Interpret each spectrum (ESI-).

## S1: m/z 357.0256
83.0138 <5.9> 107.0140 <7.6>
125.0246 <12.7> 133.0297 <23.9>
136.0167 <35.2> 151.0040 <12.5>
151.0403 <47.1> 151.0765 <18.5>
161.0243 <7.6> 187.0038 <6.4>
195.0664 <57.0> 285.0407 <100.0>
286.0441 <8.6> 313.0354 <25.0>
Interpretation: C17H9O9-; most likely C17H10O9 as [M-H]-. No structure assigned. Likely class: Flavonoids. CE 27.5.
Peak assignments: 136.0167 = C7H4O3-•; 161.0243 = C9H5O3-; 285.0407 = C15H9O6- (loss of C2O3); 313.0354 = C16H9O7- (loss of CO2)

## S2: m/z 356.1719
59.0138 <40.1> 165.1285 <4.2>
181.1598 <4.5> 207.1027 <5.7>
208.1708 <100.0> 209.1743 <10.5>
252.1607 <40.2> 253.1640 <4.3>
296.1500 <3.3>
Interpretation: Tentative composition C17H26NO7-. CE 27.5.
Peak assignments: 59.0138 = C2H3O2-; 165.1285 = C11H17O-; 181.1598 = C12H21O-; 207.1027 = C12H15O3-; 208.1708 = C13H22NO-; 252.1607 = C14H22NO3-
Candidates for C17H27NO7 [M-H]-, with the chance of each: Uplandicine, CC(=O)OC1CCN2CC=C(COC(=O)C(O)(C(C)O)C(C)(C)O)C12 (0.16); CCON1C(C)(C)CC(OC(C)=O)C(C(=CC(=O)O)C(=O)O)C1(C)C (0.03); something else (0.81)

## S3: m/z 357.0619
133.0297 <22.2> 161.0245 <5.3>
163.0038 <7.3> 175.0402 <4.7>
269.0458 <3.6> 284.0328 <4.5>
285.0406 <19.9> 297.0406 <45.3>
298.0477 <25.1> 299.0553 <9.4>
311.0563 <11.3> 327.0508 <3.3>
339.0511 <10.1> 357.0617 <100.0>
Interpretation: The ion is C18H13O8-. CE 27.5.
Peak assignments: 133.0297 = C8H5O2-; 161.0245 = C9H5O3-; 175.0402 = C10H7O3-; 269.0458 = C15H9O5- (loss of C3H4O3); 285.0406 = C15H9O6- (loss of C3H4O2); 297.0406 = C16H9O6- (loss of C2H4O2); 311.0563 = C17H11O6- (loss of CH2O2); 327.0508 = C17H11O7- (loss of CH2O); 339.0511 = C18H11O7- (loss of H2O); 357.0617 = precursor

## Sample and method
Study organism: Rhynchosia volubilis
Mass spectrometer: Q Exactive
Dataset: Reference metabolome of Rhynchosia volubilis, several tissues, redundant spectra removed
